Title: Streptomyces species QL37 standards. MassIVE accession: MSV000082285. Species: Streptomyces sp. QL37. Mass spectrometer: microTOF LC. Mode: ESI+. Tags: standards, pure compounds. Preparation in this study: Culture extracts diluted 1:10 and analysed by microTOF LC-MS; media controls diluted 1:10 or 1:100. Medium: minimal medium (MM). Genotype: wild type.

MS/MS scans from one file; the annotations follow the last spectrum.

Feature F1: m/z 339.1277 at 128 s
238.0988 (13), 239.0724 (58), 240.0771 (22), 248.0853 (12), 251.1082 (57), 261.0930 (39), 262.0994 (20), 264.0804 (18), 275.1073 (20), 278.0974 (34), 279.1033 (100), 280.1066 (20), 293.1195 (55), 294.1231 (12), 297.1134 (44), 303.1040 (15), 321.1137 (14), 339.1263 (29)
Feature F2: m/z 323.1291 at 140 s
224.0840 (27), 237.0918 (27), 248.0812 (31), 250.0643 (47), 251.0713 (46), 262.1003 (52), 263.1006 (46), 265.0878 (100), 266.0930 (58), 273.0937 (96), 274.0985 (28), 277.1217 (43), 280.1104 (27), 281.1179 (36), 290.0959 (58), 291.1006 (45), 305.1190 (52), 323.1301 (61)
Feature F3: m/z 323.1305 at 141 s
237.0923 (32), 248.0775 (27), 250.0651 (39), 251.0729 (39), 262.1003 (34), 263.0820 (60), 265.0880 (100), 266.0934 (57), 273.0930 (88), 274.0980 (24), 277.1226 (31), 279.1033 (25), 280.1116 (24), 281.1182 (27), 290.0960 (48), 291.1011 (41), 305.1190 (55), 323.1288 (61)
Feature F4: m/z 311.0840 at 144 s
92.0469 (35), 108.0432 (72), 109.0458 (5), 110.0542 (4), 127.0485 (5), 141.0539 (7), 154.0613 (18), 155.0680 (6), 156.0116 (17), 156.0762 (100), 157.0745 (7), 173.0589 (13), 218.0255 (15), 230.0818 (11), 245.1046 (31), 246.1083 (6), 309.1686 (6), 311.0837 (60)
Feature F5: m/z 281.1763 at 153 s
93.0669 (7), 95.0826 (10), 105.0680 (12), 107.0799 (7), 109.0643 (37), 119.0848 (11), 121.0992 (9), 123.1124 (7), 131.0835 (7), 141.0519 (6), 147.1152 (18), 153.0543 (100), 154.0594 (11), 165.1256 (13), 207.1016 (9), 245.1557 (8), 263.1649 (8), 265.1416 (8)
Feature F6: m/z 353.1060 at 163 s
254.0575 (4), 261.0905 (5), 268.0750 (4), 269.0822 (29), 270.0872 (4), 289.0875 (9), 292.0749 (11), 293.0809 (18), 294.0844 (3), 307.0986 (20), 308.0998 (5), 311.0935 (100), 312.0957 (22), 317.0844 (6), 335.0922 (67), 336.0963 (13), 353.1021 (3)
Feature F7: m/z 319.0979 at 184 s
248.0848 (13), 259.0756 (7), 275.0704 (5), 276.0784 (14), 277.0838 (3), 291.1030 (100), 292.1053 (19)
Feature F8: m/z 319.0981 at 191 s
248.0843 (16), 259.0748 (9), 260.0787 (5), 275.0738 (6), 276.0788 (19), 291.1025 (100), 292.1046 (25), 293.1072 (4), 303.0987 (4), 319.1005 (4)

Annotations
F1 (339.1277): Ion C20H19O5+, likely [M+H]+ of C20H18O5; structure open.
Structure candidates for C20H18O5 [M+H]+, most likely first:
- COc1cccc2c1C1Oc3ccc4c(c3C2O1)C(=O)CC(C)(O)C4, p=33%
- COc1cccc2c1C1OC2C23OC12C=CC1=C3C(=O)CC(C)(O)C1, p=8%
- 12-deoxo-12-hydroxy-8-O-methyltetrangomycin, COc1cccc2c1C(=O)c1ccc3c(c1C2O)C(=O)CC(C)(O)C3, p=7%
- something else, p=52%
Peak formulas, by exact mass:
- 239.0724 = C15H11O3+
- 251.1082 = C17H15O2+ (loss of C3H4O3)
- 261.0930 = C18H13O2+ (loss of C2H6O3)
- 275.1073 = C19H15O2+ (loss of CH2O2 + H2O)
- 279.1033 = C18H15O3+ (loss of C2H4O2)
- 293.1195 = C19H17O3+ (loss of CH2O2)
- 297.1134 = C18H17O4+ (loss of C2H2O)
- 303.1040 = C20H15O3+ (loss of 2 H2O)
- 321.1137 = C20H17O4+ (loss of H2O)
- 339.1263 = C20H19O5+ (precursor)
F2 (323.1291): Composition C20H19O4+; not identified further. Confidence 0.95.
Peak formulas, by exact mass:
- 237.0918 = C16H13O2+ (loss of C4H6O2)
- 251.0713 = C16H11O3+ (loss of C4H8O)
- 265.0878 = C17H13O3+ (loss of C3H6O)
- 273.0937 = C19H13O2+ (loss of CH6O2)
- 277.1217 = C19H17O2+ (loss of CH2O2)
- 281.1179 = C18H17O3+ (loss of C2H2O)
- 291.1006 = C19H15O3+ (loss of CH4O)
- 305.1190 = C20H17O3+ (loss of H2O)
- 323.1301 = C20H19O4+ (precursor)
F3 (323.1305): Composition C20H19O4+; not identified further.
Peak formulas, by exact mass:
- 237.0923 = C16H13O2+ (loss of C4H6O2)
- 251.0729 = C16H11O3+ (loss of C4H8O)
- 265.0880 = C17H13O3+ (loss of C3H6O)
- 273.0930 = C19H13O2+ (loss of CH6O2)
- 277.1226 = C19H17O2+ (loss of CH2O2)
- 279.1033 = C18H15O3+ (loss of C2H4O)
- 281.1182 = C18H17O3+ (loss of C2H2O)
- 291.1011 = C19H15O3+ (loss of CH4O)
- 305.1190 = C20H17O3+ (loss of H2O)
- 323.1288 = C20H19O4+ (precursor)
F4 (311.0840): Sulfadimethoxine, C12H14N4O4S, [M+H]+, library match (level 2). SMILES COc1cc(NS(=O)(=O)c2ccc(N)cc2)nc(OC)n1 Could also be Sulfadoxine (COc1ncnc(NS(=O)(=O)c2ccc(N)cc2)c1OC). Class: Benzenoids > Benzene and substituted derivatives.
Peak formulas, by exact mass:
- 127.0485 = C5H7N2O2+
- 141.0539 = C7H9O3+
- 154.0613 = C6H8N3O2+
- 156.0116 = C6H6NO2S+
- 156.0762 = C6H10N3O2+
- 245.1046 = C12H13N4O2+ (loss of H2O2S)
- 311.0837 = C12H15N4O4S+ (precursor)
F5 (281.1763): Ion C16H25O4+, likely [M+H]+ of C16H24O4; structure open.
Structure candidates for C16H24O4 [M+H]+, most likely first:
- Myxostiolide, C=C1CC(CCCCCCC)OC2OC(=O)C(OC)=C12, p=15%
- Fusarester D, CCC(CO)CC(C)C=C(C)c1cc(=O)cc(OC)o1, p=7%
- something else, p=78%
Peak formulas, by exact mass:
- 105.0680 = C8H9+
- 109.0643 = C7H9O+
- 119.0848 = C9H11+
- 147.1152 = C11H15+
- 153.0543 = C8H9O3+
- 165.1256 = C11H17O+
- 207.1016 = C12H15O3+ (loss of C4H10O)
- 245.1557 = C16H21O2+ (loss of 2 H2O)
- 263.1649 = C16H23O3+ (loss of H2O)
- 265.1416 = C15H21O4+ (loss of CH4)
F6 (353.1060): [M+H]+ of C20H16O6: COc1cccc2c1C(=O)c1c(O)cc3c(c1C2=O)C(=O)CC(C)(O)C3, or an isomer much like it.
Structure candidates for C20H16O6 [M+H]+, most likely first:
- COc1cccc2c1C(=O)c1c(O)cc3c(c1C2=O)C(=O)CC(C)(O)C3, p=46%
- something else, p=54%
Peak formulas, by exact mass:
- 261.0905 = C18H13O2+ (loss of C2H4O4)
- 269.0822 = C16H13O4+ (loss of C4H4O2)
- 289.0875 = C19H13O3+ (loss of CH2O2 + H2O)
- 293.0809 = C18H13O4+ (loss of C2H4O2)
- 307.0986 = C19H15O4+ (loss of CH2O2)
- 311.0935 = C18H15O5+ (loss of C2H2O)
- 317.0844 = C20H13O4+ (loss of 2 H2O)
- 335.0922 = C20H15O5+ (loss of H2O)
- 353.1021 = C20H17O6+ (precursor)
F7 (319.0979): Composition C20H15O4+; not identified further.
Peak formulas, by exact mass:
- 259.0756 = C18H11O2+ (loss of C2H4O2)
- 275.0704 = C18H11O3+ (loss of C2H4O)
- 291.1030 = C19H15O3+ (loss of CO)
F8 (319.0981): Composition C20H15O4+; not identified further.
Peak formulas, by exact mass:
- 259.0748 = C18H11O2+ (loss of C2H4O2)
- 291.1025 = C19H15O3+ (loss of CO)
